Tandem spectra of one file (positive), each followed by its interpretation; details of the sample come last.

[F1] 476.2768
335.2579 100 (C21H35O3+)
62.0605 46 (C2H8NO+)
81.0700 24 (C6H9+)
93.0699 19 (C7H9+)
67.0545 19 (C5H7+)
95.0855 19 (C7H11+)
107.0856 13 (C8H11+)
304.2635 12 (C20H34NO+)
79.0545 12 (C6H7+)
121.1011 11 (C9H13+)
336.2616 11
109.1013 10 (C8H13+)
261.2219 9 (C18H29O+)
135.1167 9 (C10H15+)
119.0856 9 (C9H11+)
133.1010 8 (C10H13+)
105.0700 7 (C8H9+)
98.9843 6 (H4O4P+)
55.0547 6 (C4H7+)
91.0543 6 (C7H7+)
161.1326 6 (C12H17+)
69.0701 5 (C5H9+)
147.1169 3
145.1018 3
83.0857 3
155.0101 3
149.1323 3
458.2686 3
173.1336 3
173.0217 3
57.0340 2
476.2711 2
198.0528 2
97.1012 2
175.1481 2
Assignment: Level 3: LPE 18:3 | C23H42NO7P | [M+H]+. Observed at 341 s.

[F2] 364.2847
346.2741 100 (C22H36NO2+ (loss of H2O))
364.2845 19 (precursor)
314.2472 17 (C21H32NO+ (loss of CH6O2))
347.2783 11
218.1548 2
Assignment: Ion C22H38NO3+, likely [M+H]+ of C22H37NO3; structure open. Confidence 0.99. Observed at 341 s.

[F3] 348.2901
348.2898 100 (precursor)
190.1224 13 (C12H16NO+)
91.0543 10 (C7H7+)
222.1490 5 (C13H20NO2+)
211.2052 5 (C14H27O+)
307.1898 4
256.2638 2 (C16H34NO+ (loss of C6H4O))
57.0703 2 (C4H9+)
136.1118 2 (C9H14N+)
98.9754 2
81.0701 2 (C6H9+)
240.2681 1 (C16H34N+)
83.0855 1 (C6H11+)
330.2815 1
58.0656 1 (C3H8N+)
318.8678 1
69.0701 1 (C5H9+)
282.8232 1
51.0333 1
67.0548 1 (C5H7+)
Assignment: Tentative composition C22H38NO2+. Confidence 0.66. Observed at 339 s.

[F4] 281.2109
95.0856 100 (C7H11+)
281.2109 71 (precursor)
81.0701 64 (C6H9+)
135.0807 61 (C9H11O+)
107.0855 60 (C8H11+)
109.1012 58 (C8H13+)
67.0546 43 (C5H7+)
57.0340 37 (C3H5O+)
83.0857 35 (C6H11+)
253.2147 34
93.0699 33 (C7H9+)
69.0702 32 (C5H9+)
123.1168 31 (C9H15+)
263.2008 29 (C17H27O2+ (loss of H2O))
135.1169 28 (C10H15+)
121.1015 27 (C9H13+)
97.1014 23 (C7H13+)
69.0338 22 (C4H5O+)
119.0858 22 (C9H11+)
57.0704 21 (C4H9+)
133.1015 21 (C10H13+)
85.0649 18 (C5H9O+)
79.0545 17 (C6H7+)
96.0890 16
97.0647 16 (C6H9O+)
55.0547 15 (C4H7+)
71.0495 15 (C4H7O+)
161.1328 15 (C12H17+)
149.1327 15 (C11H17+)
99.0442 14
147.1174 13 (C11H15+)
83.0493 13 (C5H7O+)
71.0858 13 (C5H11+)
99.0806 11
263.2354 8
163.1483 8 (C12H19+)
Assignment: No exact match. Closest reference: FA 18:1;O2 ([M+H-H2O]+ 297.2424), shifted by -16.0313 (-CH4). That gives C17H29O3+. The scaffold is a hypothesis. Observed at 338 s.

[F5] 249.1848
249.1857 100 (precursor)
93.0699 63 (C7H9+)
121.1013 61 (C9H13+)
107.0856 37 (C8H11+)
81.0701 35 (C6H9+)
95.0856 32 (C7H11+)
189.1638 32 (C14H21+ (loss of C2H4O2))
67.0546 29 (C5H7+)
84.9599 28
135.1168 28 (C10H15+)
147.1171 27 (C11H15+)
79.0545 26 (C6H7+)
133.1015 24 (C10H13+)
119.0855 24 (C9H11+)
232.1282 23
109.1012 22 (C8H13+)
231.1747 18 (C16H23O+ (loss of H2O))
105.0700 17 (C8H9+)
91.0540 16 (C7H7+)
213.1643 15 (C16H21+ (loss of 2 H2O))
189.0738 13
69.0703 13 (C5H9+)
203.1801 12 (C15H23+ (loss of CH2O2))
97.0650 12 (C6H9O+)
143.9974 11
149.1329 11 (C11H17+)
221.1911 11
131.0859 11 (C10H11+)
125.9865 11
83.0857 10 (C6H11+)
203.0598 10
167.0135 9
165.1283 9 (C11H17O+ (loss of C5H8O))
57.0705 9 (C4H9+)
95.0494 8 (C6H7O+)
137.0965 8 (C9H13O+)
Assignment: The ion is C16H25O2+. Confidence 1.00. Observed at 338 s.

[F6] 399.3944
381.3839 100 (C24H49N2O+ (loss of H2O))
100.1120 73 (C6H14N+)
399.3939 44 (precursor)
129.0545 12
117.1386 11 (C6H17N2+)
382.3881 6
272.2177 5
79.0147 5
71.0492 5 (C4H7O+)
267.8294 5
73.9722 4
Assignment: Ion C24H51N2O2+, likely [M+H]+ of C24H50N2O2; structure open. Likely class: Fatty Acyls. Confidence 0.98. Observed at 330 s.
Candidates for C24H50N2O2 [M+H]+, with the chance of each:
  0.30 N-(6-aminohexyl)-12-hydroxyoctadecanamide, CCCCCCC(O)CCCCCCCCCCC(=O)NCCCCCCN
  0.04 CCCCCCCCCCCCCCCC(O)CC(=O)NCCCCCCN (in silico)
  0.03 CCCCCCCCC(O)CCCCCCCCC(=O)NCCCCCCN (in silico)
  0.63 not listed

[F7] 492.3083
184.0733 100 (C5H15NO4P+)
104.1070 83 (C5H14NO+)
86.0966 20 (C5H12N+)
492.3097 10 (precursor)
124.9997 6 (C2H6O4P+)
60.0812 6 (C3H10N+)
474.2991 5 (C24H45NO6P+ (loss of H2O))
Assignment: LPC 16:2, C24H46NO7P, [M+H]+; lysophosphatidylcholine by its class-specific fragments. Double-bond position and branching are not determined. Observed at 332 s.

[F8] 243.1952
95.0856 100 (C7H11+)
109.1012 68 (C8H13+)
81.0701 57 (C6H9+)
83.0857 57 (C6H11+)
97.1012 43 (C7H13+)
243.1958 41 (precursor)
123.1168 36 (C9H15+)
189.1638 23 (C14H21+ (loss of 3 H2O))
67.0546 22 (C5H7+)
69.0702 18 (C5H9+)
55.0547 17 (C4H7+)
179.1794 17
107.0855 14 (C8H11+)
133.1011 11 (C10H13+)
71.0495 11 (C4H7O+)
93.0699 9 (C7H9+)
147.1168 8 (C11H15+ (loss of C3H12O3))
137.1325 8 (C10H17+)
111.1170 8 (C8H15+)
149.1325 7 (C11H17+ (loss of C3H10O3))
197.1905 7
57.0704 7 (C4H9+)
121.1014 7 (C9H13+)
115.1121 6
207.1741 6 (C14H23O+ (loss of 2 H2O))
85.0649 6 (C5H9O+)
111.0806 6 (C7H11O+)
96.0889 5
125.0961 5 (C8H13O+)
119.0856 5 (C9H11+)
79.0544 4 (C6H7+)
225.1849 4 (C14H25O2+ (loss of H2O))
110.1045 4
71.0858 4 (C5H11+)
101.0960 3
105.0699 3 (C8H9+)
Assignment: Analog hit: FA 18:2;O | [M+H]+ | delta -54.0470 | -C4H6. So [M+H]+ of C14H26O3. Treat the relationship as a lead only. Observed at 331 s.

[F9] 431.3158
271.2053 100 (C19H27O+)
133.0647 69 (C9H9O+)
253.1951 69 (C19H25+)
413.3081 42
85.0649 28 (C5H9O+)
289.2157 28 (C19H29O2+)
215.1798 24 (C16H23+)
113.0600 24 (C6H9O2+)
431.3208 14 (precursor)
395.2955 12 (C27H39O2+ (loss of 2 H2O))
157.1012 12 (C12H13+)
147.1172 11 (C11H15+)
119.0857 11 (C9H11+)
67.0547 10 (C5H7+)
105.0700 9 (C8H9+)
222.1486 9
121.1011 9 (C9H13+)
107.0855 9 (C8H11+)
81.0699 8 (C6H9+)
161.1320 8 (C12H17+)
159.1165 7 (C12H15+)
135.1171 7 (C10H15+)
57.0704 5 (C4H9+)
Assignment: The ion is C27H43O4+. Confidence 1.00. Observed at 331 s.

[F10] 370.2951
85.0285 100 (C4H5O2+)
370.2970 33 (precursor)
60.0812 12 (C3H10N+)
311.2212 5 (C18H31O4+ (loss of C3H9N))
86.0317 3
81.0700 2
144.1019 2
Assignment: Fragments are those of a acylcarnitine. Mass fits CAR 14:1, C21H39NO4, as [M+H]+. Double-bond position and branching are not determined. Observed at 339 s.

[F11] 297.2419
95.0855 100 (C7H11+)
81.0700 87 (C6H9+)
279.2315 82 (C18H31O2+ (loss of H2O))
133.0647 79 (C9H9O+)
109.1011 57 (C8H13+)
232.9282 54
67.0545 45 (C5H7+)
261.2211 37 (C18H29O+ (loss of 2 H2O))
179.1429 35 (C12H19O+)
83.0856 33 (C6H11+)
69.0702 30 (C5H9+)
135.1168 29 (C10H15+)
121.1012 27 (C9H13+)
93.0699 26 (C7H9+)
250.9380 25
107.0856 24 (C8H11+)
255.9431 20
97.1011 19 (C7H13+)
123.1167 19 (C9H15+)
149.1324 18 (C11H17+)
133.1012 17 (C10H13+)
71.0494 16 (C4H7O+)
204.9342 16
57.0704 15 (C4H9+)
180.1460 14
55.0547 14 (C4H7+)
105.0698 14 (C8H9+)
84.9599 14
85.0649 14 (C5H9O+)
97.0648 13 (C6H9O+)
79.0543 13 (C6H7+)
214.9175 12
147.1168 11 (C11H15+)
158.9280 11
159.1169 10 (C12H15+)
137.1327 10 (C10H17+)
Assignment: The ion is C18H33O3+. Confidence 1.00. Observed at 328 s.

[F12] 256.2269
95.0855 100 (C7H11+)
81.0700 72 (C6H9+)
69.0702 64 (C5H9+)
109.1012 59 (C8H13+)
97.1012 58 (C7H13+)
83.0857 57 (C6H11+)
121.1012 39 (C9H13+)
67.0546 39 (C5H7+)
203.1797 37 (C15H23+ (loss of 2 H2O + NH3))
240.0973 25
133.1010 24 (C10H13+)
123.1166 24 (C9H15+)
107.0858 23 (C8H11+)
55.0548 23 (C4H7+)
135.1166 21 (C10H15+)
161.1325 21 (C12H17+ (loss of C3H13NO2))
237.1852 21
119.0849 19 (C9H11+)
139.1120 19 (C9H15O+)
57.0704 18 (C4H9+)
111.1168 16 (C8H15+)
147.1168 15
221.1903 14 (C15H25O+ (loss of H2O + NH3))
93.0700 14 (C7H9+)
97.0649 14 (C6H9O+)
149.1327 13
256.2271 13 (precursor)
79.0543 11 (C6H7+)
238.1883 11
99.0805 11 (C6H11O+)
137.1325 11 (C10H17+)
151.1111 9
137.0964 6 (C9H13O+)
145.1011 6
238.2154 6
201.1640 6
Assignment: The ion is C15H30NO2+. Confidence 1.00. Observed at 331 s.

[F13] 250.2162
250.2163 100 (precursor)
208.2060 22 (C14H26N+ (loss of C2H2O))
163.0278 21
145.0171 11
186.0436 10
135.1167 9 (C10H15+)
138.0913 5 (C8H12NO+)
191.1795 5 (C14H23+ (loss of C2H5NO))
107.0854 4 (C8H11+)
98.9842 4
127.0068 4
209.1903 4 (C14H25O+ (loss of C2H3N))
181.0385 3
95.0855 3 (C7H11+)
93.0698 3 (C7H9+)
168.0337 3
209.0589 3
109.1013 3 (C8H13+)
81.0700 3 (C6H9+)
121.1012 2 (C9H13+)
152.1430 2 (C10H18N+ (loss of C6H10O))
83.0856 2 (C6H11+)
149.1322 2 (C11H17+)
133.1011 2 (C10H13+)
69.0701 2 (C5H9+)
119.0855 1 (C9H11+)
204.0537 1
109.0522 1
177.0732 1
57.0703 1
163.0569 1
79.0544 1
67.0546 1
209.2079 1
177.0428 1
123.1172 1
Assignment: The ion is C16H28NO+. Another ion of the same compound would help confirm this. Confidence 0.94. Observed at 322 s.

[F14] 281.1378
135.0804 100 (C9H11O+)
107.0855 55 (C8H11+)
69.0338 40 (C4H5O+)
57.0340 14 (C3H5O+)
85.0285 14 (C4H5O2+)
83.0493 14 (C5H7O+)
111.0441 11 (C6H7O2+)
129.0546 10 (C6H9O3+)
61.0288 10 (C2H5O2+)
91.0390 10 (C3H7O3+)
119.0855 9 (C9H11+)
147.0651 6 (C6H11O4+)
81.0337 5 (C5H5O+)
95.0854 5 (C7H11+)
81.0700 5 (C6H9+)
136.0835 4
99.0440 4 (C5H7O2+)
55.0547 4
71.0494 3
67.0545 3
109.1011 3
73.0287 2
87.0441 2
105.0699 2
108.0886 2
Assignment: The ion is C15H21O5+. Confidence 1.00. Observed at 335 s.
Candidates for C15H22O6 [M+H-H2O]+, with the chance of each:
  0.27 Cc1ccc(C2OC(CO)C(O)C(C(O)CO)O2)cc1C
  0.09 Cc1ccc(C2OCC(O)C(C(O)C(O)CO)O2)cc1C
  0.07 Cc1ccc(C2OCC(O)C(C(O)C(O)CO)O2)c(C)c1
  0.57 not listed

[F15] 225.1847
95.0856 100 (C7H11+)
81.0701 66 (C6H9+)
109.1012 53 (C8H13+)
83.0857 48 (C6H11+)
67.0546 43 (C5H7+)
97.1013 27 (C7H13+)
55.0548 26 (C4H7+)
107.0856 26 (C8H11+)
69.0703 24 (C5H9+)
123.1169 20 (C9H15+)
93.0701 19 (C7H9+)
189.1637 18 (C14H21+ (loss of 2 H2O))
225.1827 16 (precursor)
71.0494 16 (C4H7O+)
133.1013 15
57.0704 15 (C4H9+)
201.9734 15
111.0807 13 (C7H11O+)
156.9756 13
147.1170 13 (C11H15+ (loss of C3H10O2))
178.9569 12
149.1326 12 (C11H17+ (loss of C3H8O2))
84.9598 12
143.9191 11
79.0543 11 (C6H7+)
119.0855 10 (C9H11+)
91.0543 10 (C7H7+)
85.0649 9 (C5H9O+)
121.1013 9 (C9H13+)
105.0697 8 (C8H9+)
71.0858 8 (C5H11+)
57.0340 7 (C3H5O+)
161.9694 7
161.1321 7 (C12H17+ (loss of C2H8O2))
135.1173 7 (C10H15+ (loss of C4H10O2))
125.0960 7 (C8H13O+)
Assignment: The ion is C14H25O2+. Confidence 1.00. Observed at 330 s.

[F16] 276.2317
276.2320 100 (precursor)
135.1169 95 (C10H15+)
259.2054 91 (C18H27O+ (loss of NH3))
161.1325 80 (C12H17+)
93.0699 71 (C7H9+)
107.0855 69 (C8H11+)
121.1012 69 (C9H13+)
81.0701 69 (C6H9+)
149.1327 67 (C11H17+)
147.1169 67 (C11H15+)
133.1010 62 (C10H13+)
241.1951 53 (C18H25+ (loss of H2O + NH3))
95.0856 52 (C7H11+)
119.0855 51 (C9H11+)
175.1483 50 (C13H19+)
105.0697 40 (C8H9+)
67.0547 39 (C5H7+)
79.0545 37 (C6H7+)
145.1012 33 (C11H13+)
99.9869 32
109.1013 30 (C8H13+)
91.0543 28 (C7H7+)
217.1951 27 (C16H25+ (loss of C2H5NO))
159.1172 27 (C12H15+)
171.1170 25
171.0331 25
69.0702 24 (C5H9+)
123.1166 23 (C9H15+)
213.0802 23
57.0703 22 (C4H9+)
189.0436 22
185.1327 21
173.1322 19 (C13H17+)
199.1478 19 (C15H19+ (loss of C3H11NO))
95.0491 19 (C6H7O+)
135.0806 19 (C9H11O+)
Assignment: The ion is C18H30NO+. Confidence 0.97. Observed at 326 s.

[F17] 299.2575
81.0701 100 (C6H9+)
83.0856 89 (C6H11+)
97.1013 87 (C7H13+)
69.0702 87 (C5H9+)
95.0856 77 (C7H11+)
109.1013 72 (C8H13+)
71.0859 51 (C5H11+)
57.0703 47 (C4H9+)
67.0546 38 (C5H7+)
245.2269 33 (C18H29+ (loss of 3 H2O))
111.1169 33 (C8H15+)
121.1010 33 (C9H13+)
147.1164 29 (C11H15+)
93.0698 28 (C7H9+)
155.1425 28 (C10H19O+)
133.1011 27 (C10H13+)
161.1323 27 (C12H17+)
281.2125 25
55.0547 25 (C4H7+)
107.0854 24 (C8H11+)
85.1012 23 (C6H13+)
105.0698 13 (C8H9+)
119.0853 13 (C9H11+)
123.1168 12 (C9H15+)
125.1327 12 (C9H17+)
163.1484 12 (C12H19+)
135.1170 11 (C10H15+)
79.0543 11 (C6H7+)
141.1276 10 (C9H17O+)
263.2372 10 (C18H31O+ (loss of 2 H2O))
139.1116 10 (C9H15O+)
111.0803 10 (C7H11O+)
234.9251 10
175.1485 9
149.1328 9 (C11H17+)
97.0648 9 (C6H9O+)
Assignment: The ion is C18H35O3+. Confidence 1.00. Observed at 324 s.

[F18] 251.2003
251.1994 100 (precursor)
95.0855 80 (C7H11+)
81.0700 61 (C6H9+)
67.0546 45 (C5H7+)
93.0700 40 (C7H9+)
121.1010 36 (C9H13+)
109.1011 36 (C8H13+)
177.0735 31
163.0583 30
107.0856 30 (C8H11+)
69.0703 30 (C5H9+)
135.1166 29 (C10H15+)
97.0651 26 (C6H9O+)
79.0543 25 (C6H7+)
57.0340 25 (C3H5O+)
233.1898 23 (C16H25O+ (loss of H2O))
83.0856 22 (C6H11+)
119.0856 21 (C9H11+)
57.0703 20 (C4H9+)
133.1011 19 (C10H13+)
55.0547 19 (C4H7+)
215.1792 18 (C16H23+ (loss of 2 H2O))
71.0859 18 (C5H11+)
111.0805 17 (C7H11O+)
191.0887 17
149.1321 15 (C11H17+)
71.0494 15 (C4H7O+)
105.0696 15 (C8H9+)
135.0805 15 (C9H11O+)
141.1275 15 (C9H17O+)
173.1328 14 (C13H17+ (loss of C3H10O2))
99.0802 14 (C6H11O+)
131.0856 14 (C10H11+)
161.1322 9 (C12H17+ (loss of C4H10O2))
85.0648 9 (C5H9O+)
145.1012 9
Assignment: The ion is C16H27O2+. Likely class: Fatty Acyls. Confidence 1.00. Observed at 326 s.

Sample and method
Source: Mus musculus
Mass spectrometer: Q Exactive
Treatment: sleep deprivation
Material: serum
Strain: C57BL/6N
Extract: methanol-water (4:1)
Method: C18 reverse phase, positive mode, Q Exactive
Project: ONR Primary - plasma
